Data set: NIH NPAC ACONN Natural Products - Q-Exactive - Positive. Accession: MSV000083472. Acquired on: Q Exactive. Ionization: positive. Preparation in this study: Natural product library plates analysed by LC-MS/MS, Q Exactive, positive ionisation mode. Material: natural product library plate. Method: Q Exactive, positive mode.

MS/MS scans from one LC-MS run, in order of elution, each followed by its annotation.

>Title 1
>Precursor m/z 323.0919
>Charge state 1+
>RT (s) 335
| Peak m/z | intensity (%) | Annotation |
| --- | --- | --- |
| 305.0808 | 100 | C19H13O4+ (H2O lost) |
| 323.0929 | 24 | precursor |
| 277.0865 | 22 | C18H13O3+ (CH2O2 lost) |
| 281.0809 | 4 | C17H13O4+ (C2H2O lost) |
END
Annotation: [M+H]+ of Tetrangomycin (C19H14O5); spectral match. CC1(O)CC(=O)c2c(ccc3c2C(=O)c2cccc(O)c2C3=O)C1. Compound class: Angucyclines.

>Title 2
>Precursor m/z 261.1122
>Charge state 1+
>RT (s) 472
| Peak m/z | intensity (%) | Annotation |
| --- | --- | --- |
| 205.0495 | 100 | C11H9O4+ (C4H8 lost) |
| 261.1115 | 87 | precursor |
| 219.0651 | 67 | C12H11O4+ (C3H6 lost) |
END
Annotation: Composition C15H17O4+; not identified further. Class: Coumarins and derivatives. Estimated probability 1.00.

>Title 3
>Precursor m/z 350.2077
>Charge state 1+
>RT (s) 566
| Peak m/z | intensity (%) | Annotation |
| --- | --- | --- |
| 171.1126 | 100 | C8H15N2O2+ (C10H13NO2 lost) |
| 86.0601 | 60 | C4H8NO+ |
| 152.1069 | 56 | C9H14NO+ (C9H14N2O3 lost) |
| 58.0656 | 36 | C3H8N+ |
| 199.1078 | 24 | C9H15N2O3+ (C9H13NO lost) |
| 237.1600 | 22 | C13H21N2O2+ (C5H7NO2 lost) |
| 117.0699 | 13 | C9H9+ |
| 332.1964 | 12 | C18H26N3O3+ (H2O lost) |
| 217.1188 | 6 | C9H17N2O4+ (C9H11N lost) |
| 350.2067 | 6 | precursor |
| 91.0542 | 5 | C7H7+ |
END
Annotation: Likely formula C18H27N3O4 ([M+H]+, ion C18H28N3O4+). Class: Carboxylic acids and derivatives. Estimated probability 1.00.

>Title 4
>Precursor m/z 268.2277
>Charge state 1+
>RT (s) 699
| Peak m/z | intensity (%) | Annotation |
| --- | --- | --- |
| 84.0445 | 100 | C4H6NO+ (C12H24O lost) |
| 140.1070 | 80 | C8H14NO+ (C8H16O lost) |
| 57.0704 | 68 | C4H9+ |
| 268.2271 | 53 | precursor |
| 81.0700 | 53 | C6H9+ (C10H21NO2 lost) |
| 74.0967 | 50 | C4H12N+ (C12H18O2 lost) |
| 95.0855 | 43 | C7H11+ (C9H19NO2 lost) |
| 67.0546 | 40 | C5H7+ |
| 93.0699 | 37 | C7H9+ (C9H21NO2 lost) |
| 149.1325 | 37 | C11H17+ (C5H13NO2 lost) |
| 69.0703 | 23 | C5H9+ (C11H21NO2 lost) |
| 107.0854 | 22 | C8H11+ (C8H19NO2 lost) |
| 83.0856 | 20 | C6H11+ (C10H19NO2 lost) |
| 123.1168 | 19 | C9H15+ (C7H15NO2 lost) |
| 79.0544 | 14 | C6H7+ (C10H23NO2 lost) |
| 109.1011 | 13 | C8H13+ (C8H17NO2 lost) |
| 55.0547 | 11 | C4H7+ |
| 151.1119 | 11 | C10H15O+ (C6H15NO lost) |
| 167.1433 | 10 | C11H19O+ (C5H11NO lost) |
| 121.1012 | 9 | C9H13+ (C7H17NO2 lost) |
| 250.2160 | 7 | C16H28NO+ (H2O lost) |
| 177.1279 | 7 |  |
END
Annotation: Composition C16H30NO2+; not identified further. Estimated probability 0.96.

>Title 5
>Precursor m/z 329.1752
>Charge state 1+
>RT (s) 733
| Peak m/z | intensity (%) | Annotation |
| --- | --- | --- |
| 245.0809 | 100 | C14H13O4+ (C6H12 lost) |
| 219.0653 | 28 | C12H11O4+ (C8H14 lost) |
| 329.1750 | 28 | precursor |
| 205.0497 | 9 | C11H9O4+ (C9H16 lost) |
| 217.0860 | 8 | C13H13O3+ (C7H12O lost) |
| 137.1324 | 7 | C10H17+ (C10H8O4 lost) |
| 259.0963 | 5 | C15H15O4+ (C5H10 lost) |
| 179.1434 | 5 | C12H19O+ (C8H6O3 lost) |
| 247.0962 | 5 | C14H15O4+ (C6H10 lost) |
| 95.0855 | 5 | C7H11+ |
| 231.0654 | 4 | C13H11O4+ (C7H14 lost) |
| 173.0961 | 4 | C12H13O+ (C8H12O3 lost) |
END
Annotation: Composition C20H25O4+; not identified further. Class: Coumarins and derivatives. Estimated probability 1.00.

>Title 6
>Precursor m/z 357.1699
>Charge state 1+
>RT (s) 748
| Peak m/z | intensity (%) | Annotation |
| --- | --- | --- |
| 229.0859 | 100 | C14H13O3+ (C7H12O2 lost) |
| 357.1695 | 18 | precursor |
| 203.0700 | 15 | C12H11O3+ (C9H14O2 lost) |
| 325.1434 | 13 | C20H21O4+ (CH4O lost) |
| 163.1115 | 6 | C11H15O+ (C10H10O4 lost) |
| 173.0956 | 6 | C12H13O+ (C9H12O4 lost) |
| 157.1010 | 5 | C12H13+ |
| 135.0439 | 5 | C8H7O2+ |
| 189.0544 | 5 | C11H9O3+ (C10H16O2 lost) |
| 297.1478 | 5 | C19H21O3+ (C2H4O2 lost) |
| 269.1172 | 4 | C17H17O3+ (C4H8O2 lost) |
| 215.0697 | 4 | C13H11O3+ (C8H14O2 lost) |
END
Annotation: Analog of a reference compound (C=CC(C)(CC1CC(C)C(=O)O1)c1c(O)c2c(C)cccc2oc1=O); mass difference +14.0157, +CH2. So [M+H]+ of C21H24O5. The scaffold is a hypothesis.

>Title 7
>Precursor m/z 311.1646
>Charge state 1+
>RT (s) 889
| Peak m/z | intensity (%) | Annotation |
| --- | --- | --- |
| 229.0859 | 100 | C14H13O3+ (C6H10 lost) |
| 177.1272 | 24 | C12H17O+ (C8H6O2 lost) |
| 255.1015 | 22 | C16H15O3+ (*C1CC(C)(C=C)c2c(c3c(C)cccc3oc2=O)O1) |
| 203.0702 | 16 | C12H11O3+ (C8H12 lost) |
| 311.1633 | 16 | precursor |
| 157.1013 | 15 | C12H13+ (C8H10O3 lost) |
| 135.0437 | 12 | C8H7O2+ (C12H16O lost) |
| 142.0775 | 12 | C11H10+• |
| 189.0544 | 11 | C11H9O3+ (C9H14 lost) |
| 243.1020 | 9 | C15H15O3+ (C5H8 lost) |
| 121.0647 | 9 | C8H9O+ (C12H14O2 lost) |
| 201.0910 | 8 | C13H13O2+ (C7H10O lost) |
| 107.0852 | 4 | C8H11+ |
| 129.0693 | 4 | C10H9+ (C10H14O3 lost) |
END
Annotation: Putatively 4-ethenyl-4,10-dimethyl-2-(2-methylprop-1-enyl)-2,3-dihydropyrano[3,2-c]chromen-5-one (C20H22O3, [M+H]+): C=CC1(C)CC(C=C(C)C)Oc2c1c(=O)oc1cccc(C)c21 A positional isomer or stereoisomer could give the same spectrum. Belongs to Phenylpropanoids and polyketides > Coumarins and derivatives.
